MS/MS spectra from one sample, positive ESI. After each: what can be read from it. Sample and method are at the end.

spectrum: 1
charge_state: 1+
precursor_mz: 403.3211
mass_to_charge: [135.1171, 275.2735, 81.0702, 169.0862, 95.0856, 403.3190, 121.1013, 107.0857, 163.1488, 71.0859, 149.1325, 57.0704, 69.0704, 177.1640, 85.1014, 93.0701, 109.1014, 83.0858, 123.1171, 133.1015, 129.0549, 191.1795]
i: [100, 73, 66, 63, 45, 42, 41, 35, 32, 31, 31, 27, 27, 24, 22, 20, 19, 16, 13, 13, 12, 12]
annotation: ["C10H15+", "C20H35+ (loss of C6H8O3)", "C6H9+", "C9H13O3+", "C7H11+", "C26H43O3+ (precursor)", null, "C8H11+", "C12H19+", "C5H11+", "C11H17+", "C4H9+", "C5H9+", "C13H21+", "C6H13+", "C7H9+", "C8H13+", "C6H11+", "C9H15+", "C10H13+", "C6H9O3+", "C14H23+"]
Assignment: The ion is C26H43O3+. It comes off at 8.0 min.

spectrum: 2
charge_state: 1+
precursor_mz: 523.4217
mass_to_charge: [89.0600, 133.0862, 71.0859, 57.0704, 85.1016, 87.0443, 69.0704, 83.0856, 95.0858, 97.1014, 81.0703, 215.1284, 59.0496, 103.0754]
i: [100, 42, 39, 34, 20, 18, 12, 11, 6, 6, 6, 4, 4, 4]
annotation: [null, null, "C5H11+", "C4H9+", "C6H13+", "C4H7O2+", "C5H9+", "C6H11+", "C7H11+", "C7H13+", "C6H9+", "C11H19O4+", "C3H7O+", "C5H11O2+"]
Assignment: The ion is C28H59O8+. Likely class: Organooxygen compounds. It comes off at 7.9 min.

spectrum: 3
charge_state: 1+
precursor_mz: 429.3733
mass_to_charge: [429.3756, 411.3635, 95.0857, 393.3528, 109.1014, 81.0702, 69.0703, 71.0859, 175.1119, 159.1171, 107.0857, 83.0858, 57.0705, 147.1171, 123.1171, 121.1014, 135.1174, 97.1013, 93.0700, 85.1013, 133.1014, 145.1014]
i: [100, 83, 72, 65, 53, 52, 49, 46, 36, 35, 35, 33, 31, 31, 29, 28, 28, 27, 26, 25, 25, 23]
annotation: ["C29H49O2+ (precursor)", "C29H47O+ (loss of H2O)", "C7H11+", "C29H45+ (loss of 2 H2O)", "C8H13+", "C6H9+", "C5H9+", "C5H11+", "C12H15O+", "C12H15+", "C8H11+", "C6H11+", "C4H9+", "C11H15+", "C9H15+", null, "C10H15+", "C7H13+", "C7H9+", "C6H13+", "C10H13+", "C11H13+"]
Assignment: C29H49O2+; most likely C29H48O2 as [M+H]+. No structure assigned. Likely class: Steroids and steroid derivatives. It comes off at 8.2 min.
Chance of each structure for C29H48O2 [M+H]+: Stigmastane-3,6-dione, CCC(CCC(C)C1CCC2C3CC(=O)C4CC(=O)CCC4(C)C3CCC12C)C(C)C 0.08; CCC(CCC(C)C1CCC2C3C(=O)C=C4CC(O)CCC4(C)C3CCC12C)C(C)C 0.08; something else 0.84

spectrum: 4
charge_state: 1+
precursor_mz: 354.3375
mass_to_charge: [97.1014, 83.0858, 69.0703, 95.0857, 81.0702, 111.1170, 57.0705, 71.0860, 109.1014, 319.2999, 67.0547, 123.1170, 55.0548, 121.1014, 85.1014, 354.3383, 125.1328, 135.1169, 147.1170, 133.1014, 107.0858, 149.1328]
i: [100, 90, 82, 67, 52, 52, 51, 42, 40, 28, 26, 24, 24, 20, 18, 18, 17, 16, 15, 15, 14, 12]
annotation: ["C7H13+", "C6H11+", "C5H9+", "C7H11+", "C6H9+", "C8H15+", "C4H9+", "C5H11+", "C8H13+", "C22H39O+ (loss of H2O + NH3)", "C5H7+", "C9H15+", "C4H7+", null, "C6H13+", "C22H44NO2+ (precursor)", "C9H17+", "C10H15+", null, null, "C8H11+", "C11H17+"]
Assignment: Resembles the [M+H]+ spectrum of FA 22:1 amide (m/z 338.3417); the precursor differs by +O. (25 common, 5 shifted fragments) So [M+H]+ of C22H43NO2. Likely change: an extra oxygen (hydroxylated or oxidized form). The formula is firmer than the structure. It comes off at 7.9 min.

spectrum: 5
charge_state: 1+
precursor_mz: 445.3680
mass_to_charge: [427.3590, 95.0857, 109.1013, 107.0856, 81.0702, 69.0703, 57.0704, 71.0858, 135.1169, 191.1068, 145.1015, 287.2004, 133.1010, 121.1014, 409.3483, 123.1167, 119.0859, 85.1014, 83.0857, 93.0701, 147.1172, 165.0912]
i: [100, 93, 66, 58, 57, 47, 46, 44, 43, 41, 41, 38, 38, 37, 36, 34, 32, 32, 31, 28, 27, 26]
annotation: ["C29H47O2+ (loss of H2O)", "C7H11+", "C8H13+", "C8H11+", "C6H9+", "C5H9+", "C4H9+", "C5H11+", "C10H15+", null, "C11H13+", null, "C10H13+", null, "C29H45O+ (loss of 2 H2O)", "C9H15+", "C9H11+", null, "C6H11+", "C7H9+", "C11H15+", "C10H13O2+"]
Assignment: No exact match. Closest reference: cholestan-6-oxo-3,5-diol (LMST01010126), CC(C)CCCC(C)C1CCC2C3CC(=O)C4(O)CC(O)CCC4(C)C3CCC12C ([M+H-H2O]+ 401.3414), shifted by +44.0262 (+C2H4O). (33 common, 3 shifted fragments) That gives C29H49O3+. Treat the relationship as a lead only. It comes off at 8.2 min.

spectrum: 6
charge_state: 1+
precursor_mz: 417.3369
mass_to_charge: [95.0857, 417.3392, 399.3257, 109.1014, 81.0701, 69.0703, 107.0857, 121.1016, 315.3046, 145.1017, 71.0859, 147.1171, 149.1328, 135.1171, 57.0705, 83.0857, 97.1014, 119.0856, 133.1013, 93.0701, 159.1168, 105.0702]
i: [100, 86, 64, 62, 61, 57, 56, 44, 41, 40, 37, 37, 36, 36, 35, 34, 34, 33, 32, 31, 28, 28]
annotation: ["C7H11+", "C27H45O3+ (precursor)", "C27H43O2+ (loss of H2O)", "C8H13+", "C6H9+", "C5H9+", "C8H11+", null, "C23H39+ (loss of C4H6O3)", "C11H13+", "C5H11+", "C11H15+", "C11H17+", "C10H15+", "C4H9+", "C6H11+", "C7H13+", "C9H11+", "C10H13+", "C7H9+", "C12H15+", "C8H9+"]
Assignment: The ion is C27H45O3+. It comes off at 8.0 min.

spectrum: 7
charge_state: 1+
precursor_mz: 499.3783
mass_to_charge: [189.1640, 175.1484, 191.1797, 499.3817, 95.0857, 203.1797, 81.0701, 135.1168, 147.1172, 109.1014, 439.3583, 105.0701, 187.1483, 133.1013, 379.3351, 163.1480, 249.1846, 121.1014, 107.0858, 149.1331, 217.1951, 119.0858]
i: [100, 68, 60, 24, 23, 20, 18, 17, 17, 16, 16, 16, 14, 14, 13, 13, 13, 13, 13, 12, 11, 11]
annotation: ["C14H21+", "C13H19+", "C14H23+", "C32H51O4+ (precursor)", "C7H11+", "C15H23+", "C6H9+", "C10H15+", "C11H15+", "C8H13+", "C30H47O2+ (loss of C2H4O2)", "C8H9+", "C14H19+", "C10H13+", "C28H43+ (loss of C4H8O4)", "C12H19+", "C16H25O2+", null, "C8H11+", "C11H17+", "C16H25+", "C9H11+"]
Assignment: The ion is C32H51O4+. Likely class: Prenol lipids. It comes off at 8.2 min.

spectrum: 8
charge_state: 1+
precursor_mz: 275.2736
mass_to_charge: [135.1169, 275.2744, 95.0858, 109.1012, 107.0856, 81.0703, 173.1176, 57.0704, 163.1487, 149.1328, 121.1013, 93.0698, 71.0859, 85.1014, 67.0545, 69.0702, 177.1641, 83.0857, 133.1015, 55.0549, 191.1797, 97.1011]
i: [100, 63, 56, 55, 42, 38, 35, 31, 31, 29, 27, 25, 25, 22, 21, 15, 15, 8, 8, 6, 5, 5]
annotation: ["C10H15+ (loss of C10H20)", "C20H35+ (precursor)", "C7H11+ (loss of C13H24)", "C8H13+ (loss of C12H22)", "C8H11+ (loss of C12H24)", "C6H9+ (loss of C14H26)", null, "C4H9+", "C12H19+ (loss of C8H16)", "C11H17+ (loss of C9H18)", null, "C7H9+ (loss of C13H26)", "C5H11+", "C6H13+ (loss of C14H22)", "C5H7+", "C5H9+", "C13H21+ (loss of C7H14)", "C6H11+ (loss of C14H24)", "C10H13+ (loss of C10H22)", "C4H7+", "C14H23+ (loss of C6H12)", "C7H13+ (loss of C13H22)"]
Assignment: The ion is C20H35+. It comes off at 8.1 min.

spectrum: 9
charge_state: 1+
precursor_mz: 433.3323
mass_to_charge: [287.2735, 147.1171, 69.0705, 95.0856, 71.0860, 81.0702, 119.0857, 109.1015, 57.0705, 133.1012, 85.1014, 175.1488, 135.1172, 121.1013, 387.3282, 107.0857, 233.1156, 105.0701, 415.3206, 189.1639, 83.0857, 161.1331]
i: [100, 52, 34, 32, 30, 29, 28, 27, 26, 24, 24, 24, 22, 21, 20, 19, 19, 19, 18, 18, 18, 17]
annotation: ["C21H35+ (loss of C6H10O4)", "C11H15+", "C5H9+", "C7H11+", "C5H11+", "C6H9+", "C9H11+", "C8H13+", "C4H9+", "C10H13+", "C6H13+", "C13H19+", "C10H15+", null, null, "C8H11+", null, "C8H9+", "C27H43O3+ (loss of H2O)", "C14H21+", "C6H11+", "C12H17+"]
Assignment: Tentative composition C27H45O4+. It comes off at 7.9 min.

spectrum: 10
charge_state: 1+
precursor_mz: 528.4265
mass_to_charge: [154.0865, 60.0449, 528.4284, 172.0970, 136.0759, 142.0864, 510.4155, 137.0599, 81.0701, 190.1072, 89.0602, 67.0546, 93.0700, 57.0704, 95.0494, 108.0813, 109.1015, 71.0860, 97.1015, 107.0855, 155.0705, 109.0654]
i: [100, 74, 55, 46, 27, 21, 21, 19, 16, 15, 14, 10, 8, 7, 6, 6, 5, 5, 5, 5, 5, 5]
annotation: ["C8H12NO2+", "C2H6NO+", "C30H58NO6+ (precursor)", "C8H14NO3+", "C8H10NO+", "C7H12NO2+", "C30H56NO5+ (loss of H2O)", "C8H9O2+", "C6H9+", "C8H16NO4+", null, "C5H7+", "C7H9+", "C4H9+", "C6H7O+", "C7H10N+", "C8H13+", "C5H11+", "C7H13+", "C8H11+", "C8H11O3+", "C7H9O+"]
Assignment: Best formula C30H57NO6 as [M+H]+; not identified further. It comes off at 8.0 min.

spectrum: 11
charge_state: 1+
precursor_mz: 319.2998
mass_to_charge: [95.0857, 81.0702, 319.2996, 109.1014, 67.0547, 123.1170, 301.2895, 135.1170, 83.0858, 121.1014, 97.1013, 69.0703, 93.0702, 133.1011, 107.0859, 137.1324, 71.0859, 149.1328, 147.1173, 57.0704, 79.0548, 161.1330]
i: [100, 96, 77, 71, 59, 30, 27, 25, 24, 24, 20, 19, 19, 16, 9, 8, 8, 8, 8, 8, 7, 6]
annotation: ["C7H11+", "C6H9+", "C22H39O+ (precursor)", "C8H13+", "C5H7+", "C9H15+ (loss of C13H24O)", "C22H37+ (loss of H2O)", "C10H15+ (loss of C12H24O)", "C6H11+", null, "C7H13+", "C5H9+", "C7H9+", "C10H13+ (loss of C12H26O)", "C8H11+", "C10H17+ (loss of C12H22O)", "C5H11+", "C11H17+ (loss of C11H22O)", "C11H15+ (loss of C11H24O)", "C4H9+", "C6H7+", "C12H17+ (loss of C10H22O)"]
Assignment: The ion is C22H39O+. Likely class: Fatty Acyls. It comes off at 8.0 min.

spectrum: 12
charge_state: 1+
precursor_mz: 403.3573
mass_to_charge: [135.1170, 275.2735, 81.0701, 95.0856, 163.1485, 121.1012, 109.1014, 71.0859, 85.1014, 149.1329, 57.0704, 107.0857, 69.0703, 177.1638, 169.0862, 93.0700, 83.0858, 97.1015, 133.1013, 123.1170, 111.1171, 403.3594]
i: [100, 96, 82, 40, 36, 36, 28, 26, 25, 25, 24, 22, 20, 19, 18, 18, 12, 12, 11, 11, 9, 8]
annotation: ["C10H15+", "C20H35+ (loss of C7H12O2)", "C6H9+", "C7H11+", "C12H19+", null, "C8H13+", "C5H11+", "C6H13+", "C11H17+", "C4H9+", "C8H11+", "C5H9+", "C13H21+", null, "C7H9+", "C6H11+", "C7H13+", "C10H13+", "C9H15+", "C8H15+", "C27H47O2+ (precursor)"]
Assignment: The ion is C27H47O2+. It comes off at 8.1 min.

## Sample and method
Source: Homo sapiens
MS platform: Q Exactive
Material: feces
Extract: 90% ethanol
Swab type: S3
Method: C18 RP-UHPLC Q Exactive positive
Title: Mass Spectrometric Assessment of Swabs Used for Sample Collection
